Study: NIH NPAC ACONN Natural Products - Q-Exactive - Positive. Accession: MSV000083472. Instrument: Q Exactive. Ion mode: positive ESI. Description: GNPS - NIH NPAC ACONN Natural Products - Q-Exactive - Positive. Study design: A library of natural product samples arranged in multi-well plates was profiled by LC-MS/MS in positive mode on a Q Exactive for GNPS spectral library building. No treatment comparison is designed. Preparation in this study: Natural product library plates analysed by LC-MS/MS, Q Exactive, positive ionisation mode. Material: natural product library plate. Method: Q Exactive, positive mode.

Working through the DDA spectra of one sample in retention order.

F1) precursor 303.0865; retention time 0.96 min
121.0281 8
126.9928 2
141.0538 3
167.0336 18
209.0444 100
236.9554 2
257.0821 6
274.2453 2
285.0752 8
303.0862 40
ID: Composition C16H15O6+; not identified further.
Peak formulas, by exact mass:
  303.0862: precursor
  285.0752: C16H13O5+ (loss of H2O)
  209.0444: C10H9O5+ (loss of C6H6O)
  167.0336: C8H7O4+ (loss of C8H8O2)
  121.0281: C7H5O2+ (loss of C9H10O4)

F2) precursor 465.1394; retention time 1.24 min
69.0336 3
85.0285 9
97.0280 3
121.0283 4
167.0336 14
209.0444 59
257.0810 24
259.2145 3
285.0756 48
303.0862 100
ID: [M+H]+ of C22H24O11; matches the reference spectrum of C1=CC(OC2OC(CO)C(O)C(O)C2O)C=CC1(O)c1cc(=O)c2c(O)cc(OC)cc2o1. Stereochemistry is not determined. Compound class: Organooxygen compounds.
Peak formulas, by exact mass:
  303.0862: C16H15O6+ (loss of C6H10O5)
  285.0756: C16H13O5+ (loss of C6H12O6)
  257.0810: C15H13O4+
  209.0444: C10H9O5+
  167.0336: C8H7O4+
  121.0283: C7H5O2+
  97.0280: C5H5O2+
  85.0285: C4H5O2+

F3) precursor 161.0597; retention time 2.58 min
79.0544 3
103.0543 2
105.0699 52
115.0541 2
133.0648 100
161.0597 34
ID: Composition C10H9O2+; not identified further.
Peak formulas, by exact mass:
  161.0597: precursor
  133.0648: C9H9O+ (loss of CO)
  105.0699: C8H9+ (loss of C2O2)

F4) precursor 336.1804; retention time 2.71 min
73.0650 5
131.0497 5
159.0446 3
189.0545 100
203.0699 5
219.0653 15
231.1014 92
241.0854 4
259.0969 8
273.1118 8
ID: Best ion formula, uncertain: C18H26NO5+.
Peak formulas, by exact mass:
  273.1118: C16H17O4+ (loss of C2H9NO)
  259.0969: C15H15O4+ (loss of C3H11NO)
  241.0854: C15H13O3+ (loss of C3H13NO2)
  231.1014: C14H15O3+ (loss of C4H11NO2)
  219.0653: C12H11O4+ (loss of C6H15NO)
  203.0699: C12H11O3+ (loss of C6H15NO2)
  189.0545: C11H9O3+ (loss of C7H17NO2)
  131.0497: C9H7O+
  73.0650: C4H9O+

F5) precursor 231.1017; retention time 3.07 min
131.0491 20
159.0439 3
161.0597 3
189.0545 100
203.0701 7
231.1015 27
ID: Composition C14H15O3+; not identified further. Likely class: Coumarins and derivatives.
Peak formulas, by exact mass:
  231.1015: precursor
  203.0701: C12H11O3+ (loss of C2H4)
  189.0545: C11H9O3+ (loss of C3H6)
  131.0491: C9H7O+ (loss of C5H8O2)

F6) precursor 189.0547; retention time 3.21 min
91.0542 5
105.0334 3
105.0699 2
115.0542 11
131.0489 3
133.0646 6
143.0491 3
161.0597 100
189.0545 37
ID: Composition C11H9O3+; not identified further.
Peak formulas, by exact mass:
  189.0545: precursor
  161.0597: C10H9O2+ (loss of CO)
  133.0646: C9H9O+ (loss of C2O2)
  115.0542: C9H7+ (loss of C2H2O3)
  91.0542: C7H7+ (loss of C4H2O3)

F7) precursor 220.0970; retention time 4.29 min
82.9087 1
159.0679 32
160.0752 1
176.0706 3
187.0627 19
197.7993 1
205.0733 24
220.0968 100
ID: Composition C12H14NO3+; not identified further.
Peak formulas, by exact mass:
  220.0968: precursor
  205.0733: C11H11NO3+•
  187.0627: C11H9NO2+•
  176.0706: C10H10NO2+ (loss of C2H4O)
  159.0679: C10H9NO+•

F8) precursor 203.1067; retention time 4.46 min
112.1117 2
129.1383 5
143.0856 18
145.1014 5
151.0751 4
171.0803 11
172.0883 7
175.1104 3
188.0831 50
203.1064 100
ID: Composition C13H15O2+; not identified further.
Peak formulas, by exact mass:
  203.1064: precursor
  188.0831: C12H12O2+•
  172.0883: C12H12O+•
  171.0803: C12H11O+ (loss of CH4O)
  151.0751: C9H11O2+ (loss of C4H4)
  145.1014: C11H13+ (loss of C2H2O2)
  143.0856: C11H11+ (loss of C2H4O2)

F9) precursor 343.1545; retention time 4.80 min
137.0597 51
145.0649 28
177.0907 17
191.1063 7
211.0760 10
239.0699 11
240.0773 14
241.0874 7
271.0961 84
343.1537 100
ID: Composition C20H23O5+; not identified further.
Peak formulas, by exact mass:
  343.1537: precursor
  271.0961: C16H15O4+ (loss of C4H8O)
  240.0773: C15H12O3+•
  239.0699: C15H11O3+ (loss of C5H12O2)
  211.0760: C14H11O2+ (loss of C6H12O3)
  191.1063: C12H15O2+ (loss of C8H8O3)
  177.0907: C11H13O2+ (loss of C9H10O3)
  145.0649: C10H9O+ (loss of C10H14O4)
  137.0597: C8H9O2+

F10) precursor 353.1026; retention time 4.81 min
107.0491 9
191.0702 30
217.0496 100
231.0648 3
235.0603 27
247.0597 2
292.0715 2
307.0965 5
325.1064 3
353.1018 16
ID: Best ion formula, uncertain: C20H17O6+.
Peak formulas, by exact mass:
  353.1018: precursor
  307.0965: C19H15O4+ (loss of CH2O2)
  235.0603: C12H11O5+ (loss of C8H6O)
  217.0496: C12H9O4+ (loss of C8H8O2)
  191.0702: C11H11O3+ (loss of C9H6O3)
  107.0491: C7H7O+

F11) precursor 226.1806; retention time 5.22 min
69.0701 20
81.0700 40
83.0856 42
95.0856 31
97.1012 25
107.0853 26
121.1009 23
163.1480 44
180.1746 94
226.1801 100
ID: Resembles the [M+H-H2O]+ spectrum of FA 13:1;O2 (m/z 227.1642); the precursor differs by +HN -O. That gives C13H24NO2+. Likely change: O replaced by NH (such as acid to amide). The link is tentative.
Peak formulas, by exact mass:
  226.1801: precursor
  180.1746: C12H22N+ (loss of CH2O2)
  163.1480: C12H19+ (loss of CH5NO2)
  121.1009: C9H13+ (loss of C4H11NO2)
  107.0853: C8H11+ (loss of C5H13NO2)
  97.1012: C7H13+ (loss of C6H11NO2)
  95.0856: C7H11+ (loss of C6H13NO2)
  83.0856: C6H11+ (loss of C7H13NO2)
  81.0700: C6H9+ (loss of C7H15NO2)
  69.0701: C5H9+ (loss of C8H15NO2)

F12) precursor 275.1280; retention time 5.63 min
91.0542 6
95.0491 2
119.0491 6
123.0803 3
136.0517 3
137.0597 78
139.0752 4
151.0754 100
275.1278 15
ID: Level 3: C16H18O4 | [M+H]+ | c1cc(O)c(OC)cc1CCc1cc(O)cc(OC)c1 or isomer.
Peak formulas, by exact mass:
  275.1278: precursor
  151.0754: C9H11O2+ (loss of C7H8O2)
  139.0752: C8H11O2+ (loss of C8H8O2)
  137.0597: C8H9O2+ (loss of C8H10O2)
  123.0803: C8H11O+ (loss of C8H8O3)
  119.0491: C8H7O+ (loss of C8H12O3)
  95.0491: C6H7O+ (loss of C10H12O3)
  91.0542: C7H7+ (loss of C9H12O4)

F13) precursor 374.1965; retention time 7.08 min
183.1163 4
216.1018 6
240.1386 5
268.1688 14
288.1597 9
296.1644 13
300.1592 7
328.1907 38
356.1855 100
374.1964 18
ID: C21H28NO5+; most likely C21H27NO5 as [M+H]+. No structure assigned.
Peak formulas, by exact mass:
  374.1964: precursor
  356.1855: C21H26NO4+ (loss of H2O)
  328.1907: C20H26NO3+ (loss of CH2O2)
  300.1592: C18H22NO3+ (loss of C3H6O2)
  296.1644: C19H22NO2+ (loss of C2H6O3)
  288.1597: C17H22NO3+ (loss of C4H6O2)
  268.1688: C18H22NO+ (loss of C3H6O4)
  240.1386: C16H18NO+ (loss of C5H10O4)
  216.1018: C13H14NO2+ (loss of C8H14O3)
  183.1163: C14H15+ (loss of C7H13NO5)

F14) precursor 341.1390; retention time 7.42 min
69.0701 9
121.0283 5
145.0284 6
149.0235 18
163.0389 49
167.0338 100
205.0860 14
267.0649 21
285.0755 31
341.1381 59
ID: Composition C20H21O5+; not identified further.
Peak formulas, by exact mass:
  341.1381: precursor
  285.0755: C16H13O5+ (loss of C4H8)
  267.0649: C16H11O4+ (loss of C4H10O)
  205.0860: C12H13O3+ (loss of C8H8O2)
  167.0338: C8H7O4+ (loss of C12H14O)
  163.0389: C9H7O3+ (loss of C11H14O2)
  149.0235: C8H5O3+ (loss of C12H16O2)
  145.0284: C9H5O2+ (loss of C11H16O3)
  121.0283: C7H5O2+
  69.0701: C5H9+

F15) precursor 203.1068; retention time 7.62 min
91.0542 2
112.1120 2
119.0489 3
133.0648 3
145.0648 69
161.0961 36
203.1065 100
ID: Composition C13H15O2+; not identified further.
Peak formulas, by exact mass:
  203.1065: precursor
  161.0961: C11H13O+ (loss of C2H2O)
  145.0648: C10H9O+ (loss of C3H6O)
  133.0648: C9H9O+ (loss of C4H6O)

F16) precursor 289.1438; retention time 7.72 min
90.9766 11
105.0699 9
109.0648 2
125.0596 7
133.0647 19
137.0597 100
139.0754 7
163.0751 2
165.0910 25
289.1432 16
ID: Level 3: related to the [M+H]+ ion of a known compound, COc1cc(O)cc(CCc2ccc(O)c(OC)c2)c1, with +CH2 (+14.0157 Da). Likely C17H20O4, observed as [M+H]+. Treat the relationship as a lead only.
Peak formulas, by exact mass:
  289.1432: precursor
  165.0910: C10H13O2+ (loss of C7H8O2)
  139.0754: C8H11O2+ (loss of C9H10O2)
  137.0597: C8H9O2+ (loss of C9H12O2)
  133.0647: C9H9O+ (loss of C8H12O3)
  125.0596: C7H9O2+ (loss of C10H12O2)
  109.0648: C7H9O+ (loss of C10H12O3)
  105.0699: C8H9+ (loss of C9H12O4)

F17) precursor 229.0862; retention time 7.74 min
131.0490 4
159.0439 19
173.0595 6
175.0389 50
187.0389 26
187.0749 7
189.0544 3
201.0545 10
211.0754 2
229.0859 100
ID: C14H13O3+; most likely C14H12O3 as [M+H]+. No structure assigned.
Possible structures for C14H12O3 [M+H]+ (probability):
  9% Seselin, CC1(C)C=Cc2c(ccc3ccc(=O)oc23)O1
  9% Xanthyletin, CC1(C)C=Cc2cc3ccc(=O)oc3cc2O1
  82% something else
Peak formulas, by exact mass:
  229.0859: precursor
  211.0754: C14H11O2+ (loss of H2O)
  201.0545: C12H9O3+ (loss of C2H4)
  189.0544: C11H9O3+ (loss of C3H4)
  187.0749: C12H11O2+ (loss of C2H2O)
  187.0389: C11H7O3+ (loss of C3H6)
  175.0389: C10H7O3+ (loss of C4H6)
  173.0595: C11H9O2+ (loss of C3H4O)
  159.0439: C10H7O2+ (loss of C4H6O)
  131.0490: C9H7O+ (loss of C5H6O2)

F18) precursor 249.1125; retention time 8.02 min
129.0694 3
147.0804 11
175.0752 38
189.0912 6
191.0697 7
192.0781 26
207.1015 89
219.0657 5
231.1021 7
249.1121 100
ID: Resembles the [M+H]+ spectrum of 1-Dehydroperuvinine (C=C1C(=O)OC2CC(C)C3=CC(=O)C(O)C3(C)CC12, m/z 263.1278); the precursor differs by -CH2. So [M+H]+ of C14H16O4. The link is tentative.
Peak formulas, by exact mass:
  249.1121: precursor
  231.1021: C14H15O3+ (loss of H2O)
  219.0657: C12H11O4+ (loss of C2H6)
  207.1015: C12H15O3+ (loss of C2H2O)
  192.0781: C11H12O3+•
  191.0697: C11H11O3+ (loss of C3H6O)
  189.0912: C12H13O2+ (loss of C2H4O2)
  175.0752: C11H11O2+ (loss of C3H6O2)
  147.0804: C10H11O+ (loss of C4H6O3)

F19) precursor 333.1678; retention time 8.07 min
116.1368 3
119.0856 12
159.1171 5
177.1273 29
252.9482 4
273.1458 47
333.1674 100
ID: Composition C17H26NaO5+; not identified further.
Peak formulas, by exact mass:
  333.1674: precursor
  273.1458: C15H22NaO3+ (loss of C2H4O2)
  177.1273: C12H17O+ (loss of C5H9NaO4)
  159.1171: C12H15+ (loss of C5H11NaO5)
  119.0856: C9H11+

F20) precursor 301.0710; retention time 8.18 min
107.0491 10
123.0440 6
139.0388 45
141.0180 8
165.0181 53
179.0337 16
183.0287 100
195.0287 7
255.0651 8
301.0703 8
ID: Composition C16H13O6+; not identified further.
Peak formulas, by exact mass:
  301.0703: precursor
  255.0651: C15H11O4+ (loss of CH2O2)
  195.0287: C9H7O5+ (loss of C7H6O)
  183.0287: C8H7O5+ (loss of C8H6O)
  179.0337: C9H7O4+ (loss of C7H6O2)
  165.0181: C8H5O4+ (loss of C8H8O2)
  141.0180: C6H5O4+ (loss of C10H8O2)
  139.0388: C7H7O3+ (loss of C9H6O3)
  123.0440: C7H7O2+ (loss of C9H6O4)
  107.0491: C7H7O+ (loss of C9H6O5)

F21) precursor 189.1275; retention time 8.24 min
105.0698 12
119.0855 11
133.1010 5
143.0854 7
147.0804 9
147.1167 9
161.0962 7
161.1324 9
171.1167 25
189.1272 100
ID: Composition C13H17O+; not identified further.
Peak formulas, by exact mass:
  189.1272: precursor
  171.1167: C13H15+ (loss of H2O)
  161.1324: C12H17+ (loss of CO)
  161.0962: C11H13O+ (loss of C2H4)
  147.1167: C11H15+ (loss of C2H2O)
  147.0804: C10H11O+ (loss of C3H6)
  143.0854: C11H11+ (loss of C2H6O)
  133.1010: C10H13+ (loss of C3H4O)
  119.0855: C9H11+ (loss of C4H6O)
  105.0698: C8H9+ (loss of C5H8O)

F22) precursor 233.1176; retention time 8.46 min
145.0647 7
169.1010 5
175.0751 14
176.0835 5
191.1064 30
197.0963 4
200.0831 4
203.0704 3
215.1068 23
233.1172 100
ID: C14H17O3+; most likely C14H16O3 as [M+H]+. No structure assigned. Likely class: Benzopyrans.
Possible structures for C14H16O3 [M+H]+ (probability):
  11% Encecalin, COc1cc2c(cc1C(C)=O)C=CC(C)(C)O2
  6% 1-(7-hydroxy-2,2,5-trimethylchromen-6-yl)ethanone, CC(=O)c1c(O)cc2c(c1C)C=CC(C)(C)O2
  83% something else
Peak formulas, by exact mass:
  233.1172: precursor
  215.1068: C14H15O2+ (loss of H2O)
  203.0704: C12H11O3+ (loss of C2H6)
  200.0831: C13H12O2+•
  197.0963: C14H13O+ (loss of 2 H2O)
  191.1064: C12H15O2+ (loss of C2H2O)
  176.0835: C11H12O2+•
  175.0751: C11H11O2+ (loss of C3H6O)
  169.1010: C13H13+ (loss of CH2O2 + H2O)
  145.0647: C10H9O+ (loss of C4H8O2)

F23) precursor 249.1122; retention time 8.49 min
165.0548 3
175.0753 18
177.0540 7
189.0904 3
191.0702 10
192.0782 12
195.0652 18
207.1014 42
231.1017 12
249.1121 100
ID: Composition C14H17O4+; not identified further.
Peak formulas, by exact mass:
  249.1121: precursor
  231.1017: C14H15O3+ (loss of H2O)
  207.1014: C12H15O3+ (loss of C2H2O)
  195.0652: C10H11O4+ (loss of C4H6)
  192.0782: C11H12O3+•
  191.0702: C11H11O3+ (loss of C3H6O)
  189.0904: C12H13O2+ (loss of C2H4O2)
  177.0540: C10H9O3+ (loss of C4H8O)
  175.0753: C11H11O2+ (loss of C3H6O2)
  165.0548: C9H9O3+ (loss of C5H8O)

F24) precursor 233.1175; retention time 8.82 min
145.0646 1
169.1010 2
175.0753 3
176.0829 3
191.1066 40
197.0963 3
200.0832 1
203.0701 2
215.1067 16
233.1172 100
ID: C14H17O3+; most likely C14H16O3 as [M+H]+. No structure assigned. Likely class: Benzopyrans.
Possible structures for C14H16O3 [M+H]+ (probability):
  12% Encecalin, COc1cc2c(cc1C(C)=O)C=CC(C)(C)O2
  6% 1-(7-hydroxy-2,2,5-trimethylchromen-6-yl)ethanone, CC(=O)c1c(O)cc2c(c1C)C=CC(C)(C)O2
  82% something else
Peak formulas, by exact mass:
  233.1172: precursor
  215.1067: C14H15O2+ (loss of H2O)
  203.0701: C12H11O3+ (loss of C2H6)
  197.0963: C14H13O+ (loss of 2 H2O)
  191.1066: C12H15O2+ (loss of C2H2O)
  175.0753: C11H11O2+ (loss of C3H6O)
  169.1010: C13H13+ (loss of CH2O2 + H2O)

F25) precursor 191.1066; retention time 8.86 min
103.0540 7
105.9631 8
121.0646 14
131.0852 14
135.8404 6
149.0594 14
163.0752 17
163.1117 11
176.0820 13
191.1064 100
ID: C12H15O2+; most likely C12H14O2 as [M+H]+. No structure assigned.
Possible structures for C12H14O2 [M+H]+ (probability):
  24% Precocene I, COc1ccc2c(c1)OC(C)(C)C=C2
  7% 2-ethyl-7-methoxy-2H-chromene, CCC1C=Cc2ccc(OC)cc2O1
  5% 7-methoxy-2-prop-1-en-2-yl-2,3-dihydro-1-benzofuran, C=C(C)C1Cc2cccc(OC)c2O1
  64% something else
Peak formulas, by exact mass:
  191.1064: precursor
  163.1117: C11H15O+ (loss of CO)
  163.0752: C10H11O2+ (loss of C2H4)
  149.0594: C9H9O2+ (loss of C3H6)
  131.0852: C10H11+ (loss of C2H4O2)
  121.0646: C8H9O+ (loss of C4H6O)
  103.0540: C8H7+ (loss of C4H8O2)

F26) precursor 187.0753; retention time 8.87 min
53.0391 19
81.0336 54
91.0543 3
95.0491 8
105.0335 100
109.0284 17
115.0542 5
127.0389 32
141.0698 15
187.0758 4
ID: Composition C12H11O2+; not identified further.
Peak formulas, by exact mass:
  187.0758: precursor
  141.0698: C11H9+ (loss of CH2O2)
  115.0542: C9H7+ (loss of C3H4O2)
  109.0284: C6H5O2+ (loss of C6H6)
  105.0335: C7H5O+ (loss of C5H6O)
  95.0491: C6H7O+ (loss of C6H4O)
  81.0336: C5H5O+ (loss of C7H6O)
  53.0391: C4H5+ (loss of C8H6O2)

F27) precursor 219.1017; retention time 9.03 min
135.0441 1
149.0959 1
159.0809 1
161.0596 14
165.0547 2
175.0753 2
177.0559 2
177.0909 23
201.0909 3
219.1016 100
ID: C13H15O3+; most likely C13H14O3 as [M+H]+. No structure assigned.
Possible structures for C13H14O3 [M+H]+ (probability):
  33% Eupatoriochromene, CC(=O)c1cc2c(cc1O)OC(C)(C)C=C2
  8% 1-(6-hydroxy-2,2-dimethylchromen-7-yl)ethanone, CC(=O)c1cc2c(cc1O)C=CC(C)(C)O2
  4% 6-Hydroxytremetone, C=C(C)C1Cc2cc(C(C)=O)c(O)cc2O1
  55% something else
Peak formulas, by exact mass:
  219.1016: precursor
  201.0909: C13H13O2+ (loss of H2O)
  177.0909: C11H13O2+ (loss of C2H2O)
  175.0753: C11H11O2+ (loss of C2H4O)
  165.0547: C9H9O3+ (loss of C4H6)
  161.0596: C10H9O2+ (loss of C3H6O)
  149.0959: C10H13O+ (loss of C3H2O2)
  135.0441: C8H7O2+ (loss of C5H8O)

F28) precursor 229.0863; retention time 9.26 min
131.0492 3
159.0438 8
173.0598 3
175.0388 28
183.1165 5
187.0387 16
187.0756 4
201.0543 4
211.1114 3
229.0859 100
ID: Composition C14H13O3+; not identified further. Likely class: Coumarins and derivatives.
Peak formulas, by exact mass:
  229.0859: precursor
  201.0543: C12H9O3+ (loss of C2H4)
  187.0756: C12H11O2+ (loss of C2H2O)
  187.0387: C11H7O3+ (loss of C3H6)
  175.0388: C10H7O3+ (loss of C4H6)
  173.0598: C11H9O2+ (loss of C3H4O)
  159.0438: C10H7O2+ (loss of C4H6O)
  131.0492: C9H7O+ (loss of C5H6O2)

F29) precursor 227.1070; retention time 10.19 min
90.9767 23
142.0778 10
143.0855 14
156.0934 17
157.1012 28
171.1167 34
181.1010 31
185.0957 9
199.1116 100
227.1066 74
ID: Best ion formula, uncertain: C15H15O2+. Possibly formed in the source.
Peak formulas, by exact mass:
  227.1066: precursor
  199.1116: C14H15O+ (loss of CO)
  185.0957: C13H13O+ (loss of C2H2O)
  181.1010: C14H13+ (loss of CH2O2)
  171.1167: C13H15+ (loss of C2O2)
  157.1012: C12H13+ (loss of C3H2O2)
  156.0934: C12H12+•
  143.0855: C11H11+ (loss of C4H4O2)
  142.0778: C11H10+•

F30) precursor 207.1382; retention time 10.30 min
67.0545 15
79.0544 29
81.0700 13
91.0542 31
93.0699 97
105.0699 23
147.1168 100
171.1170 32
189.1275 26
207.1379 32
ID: Composition C13H19O2+; not identified further.
Peak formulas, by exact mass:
  207.1379: precursor
  189.1275: C13H17O+ (loss of H2O)
  171.1170: C13H15+ (loss of 2 H2O)
  147.1168: C11H15+ (loss of C2H4O2)
  105.0699: C8H9+ (loss of C5H10O2)
  93.0699: C7H9+ (loss of C6H10O2)
  91.0542: C7H7+ (loss of C6H12O2)
  81.0700: C6H9+ (loss of C7H10O2)
  79.0544: C6H7+ (loss of C7H12O2)
  67.0545: C5H7+ (loss of C8H12O2)
